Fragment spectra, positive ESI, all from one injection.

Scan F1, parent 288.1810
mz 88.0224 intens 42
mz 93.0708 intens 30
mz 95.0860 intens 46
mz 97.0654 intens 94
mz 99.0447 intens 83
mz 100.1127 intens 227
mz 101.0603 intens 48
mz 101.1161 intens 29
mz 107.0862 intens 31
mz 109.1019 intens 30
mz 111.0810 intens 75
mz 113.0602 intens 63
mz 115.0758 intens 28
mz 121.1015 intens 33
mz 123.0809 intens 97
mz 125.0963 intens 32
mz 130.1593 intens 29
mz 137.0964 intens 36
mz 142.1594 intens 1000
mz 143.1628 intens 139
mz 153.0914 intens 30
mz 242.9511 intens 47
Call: Fragment formulas: 123.0809 C8H11O+, 97.0654 C6H9O+. Ion formula C14H26NO5+; adduct and structure open. Elutes at 15.9 min.

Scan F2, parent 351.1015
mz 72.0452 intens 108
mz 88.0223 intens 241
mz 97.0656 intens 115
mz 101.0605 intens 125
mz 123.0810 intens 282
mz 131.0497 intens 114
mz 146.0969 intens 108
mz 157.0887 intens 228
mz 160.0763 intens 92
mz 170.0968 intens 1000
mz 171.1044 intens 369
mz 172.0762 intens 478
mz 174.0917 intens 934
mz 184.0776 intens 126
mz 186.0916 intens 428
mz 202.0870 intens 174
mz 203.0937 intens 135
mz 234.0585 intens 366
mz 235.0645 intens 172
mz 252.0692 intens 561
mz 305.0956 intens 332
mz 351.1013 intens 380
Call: Peaks explained: 252.0692 C12H14NO3S+, 186.0916 C12H12NO+, 172.0762 C11H10NO+. C16H19N2O5S+ fits the precursor and fragments; [M+H]+ of C16H18N2O5S. Structure not assigned. Elutes at 16.0 min.

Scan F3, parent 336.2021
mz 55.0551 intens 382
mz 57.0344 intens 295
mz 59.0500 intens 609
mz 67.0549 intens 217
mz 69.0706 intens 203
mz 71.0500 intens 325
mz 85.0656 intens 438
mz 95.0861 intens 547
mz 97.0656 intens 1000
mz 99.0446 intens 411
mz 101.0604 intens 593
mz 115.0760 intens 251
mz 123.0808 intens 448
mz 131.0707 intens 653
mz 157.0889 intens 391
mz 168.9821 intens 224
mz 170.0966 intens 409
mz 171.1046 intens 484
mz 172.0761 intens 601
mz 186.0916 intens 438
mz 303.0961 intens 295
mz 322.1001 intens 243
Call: Main product ions: 172.0761 C11H10NO+, 131.0707 C6H11O3+, 101.0604 C5H9O2+, 97.0656 C6H9O+, 95.0861 C7H11+, 59.0500 C3H7O+. Ion formula C15H30NO7+; adduct and structure open. Elutes at 16.0 min.

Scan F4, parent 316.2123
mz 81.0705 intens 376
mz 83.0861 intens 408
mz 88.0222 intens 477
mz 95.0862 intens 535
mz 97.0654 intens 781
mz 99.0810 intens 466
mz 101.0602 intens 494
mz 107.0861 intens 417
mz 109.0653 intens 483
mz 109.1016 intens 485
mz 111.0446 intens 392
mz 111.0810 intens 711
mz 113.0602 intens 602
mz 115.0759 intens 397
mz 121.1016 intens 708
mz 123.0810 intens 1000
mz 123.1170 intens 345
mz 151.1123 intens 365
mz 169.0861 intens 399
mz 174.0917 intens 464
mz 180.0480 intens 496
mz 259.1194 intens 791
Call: Main product ions: 123.0810 C8H11O+, 111.0810 C7H11O+, 97.0654 C6H9O+. Ion formula C16H30NO5+; adduct and structure open. Elutes at 16.0 min.

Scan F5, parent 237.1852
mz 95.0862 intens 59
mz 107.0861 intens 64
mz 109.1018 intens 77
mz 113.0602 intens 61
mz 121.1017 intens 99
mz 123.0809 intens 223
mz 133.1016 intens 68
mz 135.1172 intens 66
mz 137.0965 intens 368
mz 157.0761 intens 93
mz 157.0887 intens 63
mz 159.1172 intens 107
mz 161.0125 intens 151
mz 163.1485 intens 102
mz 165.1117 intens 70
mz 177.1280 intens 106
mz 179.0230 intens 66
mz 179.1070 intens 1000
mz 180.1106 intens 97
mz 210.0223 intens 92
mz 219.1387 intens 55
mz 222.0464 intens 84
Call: Fragment formulas: 179.1070 C11H15O2+, 159.1172 C12H15+, 137.0965 C9H13O+, 123.0809 C8H11O+. Ion formula C15H25O2+; adduct and structure open. Elutes at 16.0 min.

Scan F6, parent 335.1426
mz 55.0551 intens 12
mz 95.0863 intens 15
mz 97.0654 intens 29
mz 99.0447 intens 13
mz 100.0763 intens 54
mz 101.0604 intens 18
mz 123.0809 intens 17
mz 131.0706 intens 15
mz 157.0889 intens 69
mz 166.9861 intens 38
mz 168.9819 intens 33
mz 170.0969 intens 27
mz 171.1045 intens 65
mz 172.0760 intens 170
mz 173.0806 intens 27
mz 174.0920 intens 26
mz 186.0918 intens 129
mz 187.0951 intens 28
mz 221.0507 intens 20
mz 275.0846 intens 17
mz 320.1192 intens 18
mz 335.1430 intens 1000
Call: Fragments: 186.0918 C12H12NO+, 172.0760 C11H10NO+, 100.0763 C5H10NO+, 97.0654 C6H9O+. Ion C17H23N2O3S+, likely [M+H]+ of C17H22N2O3S; structure open. Elutes at 16.2 min.

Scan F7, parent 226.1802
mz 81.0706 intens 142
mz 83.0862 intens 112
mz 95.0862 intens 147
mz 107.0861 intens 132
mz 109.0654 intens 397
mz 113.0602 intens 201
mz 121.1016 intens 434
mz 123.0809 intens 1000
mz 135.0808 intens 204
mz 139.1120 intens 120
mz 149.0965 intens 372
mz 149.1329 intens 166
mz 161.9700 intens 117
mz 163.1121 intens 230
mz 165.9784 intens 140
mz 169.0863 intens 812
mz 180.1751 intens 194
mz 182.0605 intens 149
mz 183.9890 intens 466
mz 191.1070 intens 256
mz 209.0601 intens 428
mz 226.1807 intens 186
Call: Ion formula C13H24NO2+; adduct and structure open. Elutes at 16.3 min.

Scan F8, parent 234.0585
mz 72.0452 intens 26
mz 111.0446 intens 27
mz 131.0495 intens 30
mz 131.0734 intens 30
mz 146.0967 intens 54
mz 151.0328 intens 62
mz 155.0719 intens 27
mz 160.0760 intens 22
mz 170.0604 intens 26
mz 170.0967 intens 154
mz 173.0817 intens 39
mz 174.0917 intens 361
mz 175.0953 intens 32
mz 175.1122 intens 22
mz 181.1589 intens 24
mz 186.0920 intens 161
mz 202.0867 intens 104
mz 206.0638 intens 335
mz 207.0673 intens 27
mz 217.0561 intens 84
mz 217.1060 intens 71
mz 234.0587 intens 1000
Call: Peaks explained: 206.0638 C11H12NOS+, 202.0867 C12H12NO2+, 186.0920 C12H12NO+. Tentative composition C12H12NO2S+. Elutes at 16.4 min.

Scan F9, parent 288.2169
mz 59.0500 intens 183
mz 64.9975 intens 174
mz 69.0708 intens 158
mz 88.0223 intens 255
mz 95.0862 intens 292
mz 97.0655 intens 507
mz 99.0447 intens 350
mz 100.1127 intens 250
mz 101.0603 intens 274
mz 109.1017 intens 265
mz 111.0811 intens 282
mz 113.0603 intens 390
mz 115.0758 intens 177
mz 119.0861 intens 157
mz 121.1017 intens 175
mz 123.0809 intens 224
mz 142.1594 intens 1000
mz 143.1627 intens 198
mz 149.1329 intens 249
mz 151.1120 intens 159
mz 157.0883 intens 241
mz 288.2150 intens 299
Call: Main product ions: 113.0603 C6H9O2+, 99.0447 C5H7O2+, 97.0655 C6H9O+, 95.0862 C7H11+. Ion formula C15H30NO4+; adduct and structure open. Elutes at 16.5 min.

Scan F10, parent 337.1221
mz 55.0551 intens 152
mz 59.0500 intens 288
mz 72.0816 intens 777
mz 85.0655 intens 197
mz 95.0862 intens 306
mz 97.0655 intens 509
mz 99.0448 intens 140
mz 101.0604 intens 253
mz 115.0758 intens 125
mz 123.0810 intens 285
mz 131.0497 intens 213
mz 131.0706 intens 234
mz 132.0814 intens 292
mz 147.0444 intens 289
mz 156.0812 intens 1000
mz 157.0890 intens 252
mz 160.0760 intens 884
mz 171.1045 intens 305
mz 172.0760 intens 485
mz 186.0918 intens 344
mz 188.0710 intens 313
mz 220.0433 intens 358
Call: Peaks explained: 160.0760 C10H10NO+, 156.0812 C11H10N+, 97.0655 C6H9O+, 72.0816 C4H10N+. Tentative composition C16H21N2O4S+. Elutes at 16.6 min.
Possible structures for C16H20N2O4S [M+H]+ (probability): CCC(NS(=O)(=O)c1cccc2c(N(C)C)cccc12)C(=O)O, p=0.38; CN(C)c1cccc2c(S(=O)(=O)NCCCC(=O)O)cccc12, p=0.04; CC(=O)OCCNS(=O)(=O)c1cccc2c(N(C)C)cccc12, p=0.03; something else, p=0.55

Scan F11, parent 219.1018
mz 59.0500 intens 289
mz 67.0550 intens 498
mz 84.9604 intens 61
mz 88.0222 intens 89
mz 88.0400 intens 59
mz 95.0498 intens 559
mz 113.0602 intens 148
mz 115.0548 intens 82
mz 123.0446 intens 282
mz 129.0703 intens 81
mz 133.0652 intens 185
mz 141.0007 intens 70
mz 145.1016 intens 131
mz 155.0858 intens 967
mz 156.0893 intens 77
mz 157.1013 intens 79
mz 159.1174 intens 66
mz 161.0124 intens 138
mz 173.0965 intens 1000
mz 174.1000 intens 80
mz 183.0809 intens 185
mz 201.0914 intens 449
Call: Fragment formulas: 173.0965 C12H13O+, 155.0858 C12H11+, 95.0498 C6H7O+. Ion formula C13H15O3+; adduct and structure open. Elutes at 16.6 min.

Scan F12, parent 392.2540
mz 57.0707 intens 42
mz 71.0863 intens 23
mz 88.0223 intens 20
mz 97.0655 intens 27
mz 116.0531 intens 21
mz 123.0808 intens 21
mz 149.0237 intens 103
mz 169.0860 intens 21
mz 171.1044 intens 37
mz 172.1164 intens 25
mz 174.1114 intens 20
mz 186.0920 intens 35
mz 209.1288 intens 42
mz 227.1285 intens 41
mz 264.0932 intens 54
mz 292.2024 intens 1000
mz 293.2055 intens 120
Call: Ion C21H34N3O4+, likely [M+H]+ of C21H33N3O4; structure open. Elutes at 16.7 min.

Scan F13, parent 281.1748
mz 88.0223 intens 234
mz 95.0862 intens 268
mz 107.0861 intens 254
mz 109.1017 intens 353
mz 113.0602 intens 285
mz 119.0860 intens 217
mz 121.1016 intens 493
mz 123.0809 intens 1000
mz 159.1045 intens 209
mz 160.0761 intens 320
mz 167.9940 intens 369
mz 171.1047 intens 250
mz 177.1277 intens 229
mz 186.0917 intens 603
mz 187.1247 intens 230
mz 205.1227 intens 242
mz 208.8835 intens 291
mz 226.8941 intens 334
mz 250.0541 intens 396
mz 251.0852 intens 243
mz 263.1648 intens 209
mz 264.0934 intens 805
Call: Fragments: 123.0809 C8H11O+, 121.1016 C9H13+, 113.0602 C6H9O2+, 109.1017 C8H13+. Ion formula C16H25O4+; adduct and structure open. Elutes at 16.7 min.

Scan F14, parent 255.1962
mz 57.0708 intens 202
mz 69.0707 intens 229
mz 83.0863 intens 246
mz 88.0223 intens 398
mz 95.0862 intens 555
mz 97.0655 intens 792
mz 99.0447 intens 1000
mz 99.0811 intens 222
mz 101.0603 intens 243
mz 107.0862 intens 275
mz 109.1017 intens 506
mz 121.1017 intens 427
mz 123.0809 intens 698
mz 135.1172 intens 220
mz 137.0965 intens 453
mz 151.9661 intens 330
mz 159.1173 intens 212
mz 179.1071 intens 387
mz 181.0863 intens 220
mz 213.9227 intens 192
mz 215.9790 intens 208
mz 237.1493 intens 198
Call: Assigned ions: 99.0447 C5H7O2+, 97.0655 C6H9O+. Ion formula C15H27O3+; adduct and structure open. Elutes at 16.8 min.

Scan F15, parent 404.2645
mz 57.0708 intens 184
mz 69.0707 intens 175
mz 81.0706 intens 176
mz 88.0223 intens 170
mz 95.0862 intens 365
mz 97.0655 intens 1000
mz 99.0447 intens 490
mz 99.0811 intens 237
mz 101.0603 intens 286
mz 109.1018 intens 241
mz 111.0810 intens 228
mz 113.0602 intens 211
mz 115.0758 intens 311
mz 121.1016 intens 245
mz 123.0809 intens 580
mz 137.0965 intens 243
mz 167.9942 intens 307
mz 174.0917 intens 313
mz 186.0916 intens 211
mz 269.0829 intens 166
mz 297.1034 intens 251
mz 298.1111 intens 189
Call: Main product ions: 123.0809 C8H11O+, 97.0655 C6H9O+. Ion formula C20H38NO7+; adduct and structure open. Elutes at 16.9 min.

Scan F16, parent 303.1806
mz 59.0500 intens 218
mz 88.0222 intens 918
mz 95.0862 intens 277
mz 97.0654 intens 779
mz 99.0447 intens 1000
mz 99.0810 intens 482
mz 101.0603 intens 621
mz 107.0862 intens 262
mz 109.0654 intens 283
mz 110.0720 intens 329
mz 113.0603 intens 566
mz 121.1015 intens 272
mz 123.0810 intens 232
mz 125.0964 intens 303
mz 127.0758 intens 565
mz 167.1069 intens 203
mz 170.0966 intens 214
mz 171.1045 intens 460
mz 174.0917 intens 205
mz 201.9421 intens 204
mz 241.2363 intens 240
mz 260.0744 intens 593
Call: Fragment formulas: 113.0603 C6H9O2+, 101.0603 C5H9O2+, 99.0447 C5H7O2+, 97.0654 C6H9O+. Ion formula C15H27O6+; adduct and structure open. Elutes at 16.9 min.
Possible structures for C15H26O6 [M+H]+ (probability): Trimethylolpropane triglycidyl ether, CCC(COCC1CO1)(COCC1CO1)COCC1CO1, p=0.19; something else, p=0.81

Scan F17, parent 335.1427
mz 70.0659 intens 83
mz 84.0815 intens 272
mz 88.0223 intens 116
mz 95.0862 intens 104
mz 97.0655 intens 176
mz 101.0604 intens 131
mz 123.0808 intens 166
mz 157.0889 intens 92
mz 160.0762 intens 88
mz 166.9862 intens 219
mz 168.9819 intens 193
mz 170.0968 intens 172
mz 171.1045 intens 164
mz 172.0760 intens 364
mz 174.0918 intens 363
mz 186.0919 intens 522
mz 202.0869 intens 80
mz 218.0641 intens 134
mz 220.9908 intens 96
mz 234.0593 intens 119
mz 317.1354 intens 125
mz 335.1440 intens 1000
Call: Ion C17H23N2O3S+, likely [M+H]+ of C17H22N2O3S; structure open. Class: Naphthalenes. Elutes at 17.0 min.

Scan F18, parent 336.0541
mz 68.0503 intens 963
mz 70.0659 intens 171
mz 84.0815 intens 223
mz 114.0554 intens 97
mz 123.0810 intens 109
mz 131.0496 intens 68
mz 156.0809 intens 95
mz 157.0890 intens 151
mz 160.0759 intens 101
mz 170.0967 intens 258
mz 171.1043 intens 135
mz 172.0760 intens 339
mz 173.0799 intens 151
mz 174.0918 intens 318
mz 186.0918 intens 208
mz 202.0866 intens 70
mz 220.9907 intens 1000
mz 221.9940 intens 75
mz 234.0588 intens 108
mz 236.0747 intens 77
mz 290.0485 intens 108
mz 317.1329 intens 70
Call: Peaks explained: 186.0918 C12H12NO+, 172.0760 C11H10NO+, 68.0503 C4H6N+. Ion C15H14NO6S+; neutral C15H13NO6S, RDBE 10; structure open. Elutes at 17.1 min.

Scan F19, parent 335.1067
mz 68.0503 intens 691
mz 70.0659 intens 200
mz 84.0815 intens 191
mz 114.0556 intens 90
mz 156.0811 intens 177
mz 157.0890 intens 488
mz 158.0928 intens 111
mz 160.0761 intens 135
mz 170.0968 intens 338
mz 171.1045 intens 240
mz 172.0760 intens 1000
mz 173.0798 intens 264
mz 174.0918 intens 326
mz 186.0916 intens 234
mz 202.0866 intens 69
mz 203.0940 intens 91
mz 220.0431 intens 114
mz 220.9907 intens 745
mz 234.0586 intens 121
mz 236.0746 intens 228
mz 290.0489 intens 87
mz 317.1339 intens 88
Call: Ion C16H19N2O4S+, likely [M+H]+ of C16H18N2O4S; structure open. Elutes at 17.1 min.
Possible structures for C16H18N2O4S [M+H]+ (probability): Cc1cc(COS(=O)(=O)N2CCCC2C=O)c2ccccc2n1, p=0.10; CCOC(=O)C1=C(C)NC(SCC(=O)O)=NC1c1ccccc1, p=0.04; O=C1CCc2c(cccc2C(CCCO)C2SC(=O)NC2=O)N1, p=0.03; something else, p=0.83

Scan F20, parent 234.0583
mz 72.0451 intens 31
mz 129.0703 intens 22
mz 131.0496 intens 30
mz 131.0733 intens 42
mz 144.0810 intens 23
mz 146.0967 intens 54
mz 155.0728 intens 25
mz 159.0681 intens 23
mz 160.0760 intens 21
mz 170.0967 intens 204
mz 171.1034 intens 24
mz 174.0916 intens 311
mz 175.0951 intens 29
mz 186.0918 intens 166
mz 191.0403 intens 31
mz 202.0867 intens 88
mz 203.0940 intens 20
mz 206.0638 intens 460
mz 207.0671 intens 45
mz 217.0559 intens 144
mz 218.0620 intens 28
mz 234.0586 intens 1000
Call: Tentative composition C12H12NO2S+. Possibly formed in the source. Elutes at 17.1 min.

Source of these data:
Source given for the study: environmental samples
Material: fracking fluid
Method: amino acid targeted analysis
Study: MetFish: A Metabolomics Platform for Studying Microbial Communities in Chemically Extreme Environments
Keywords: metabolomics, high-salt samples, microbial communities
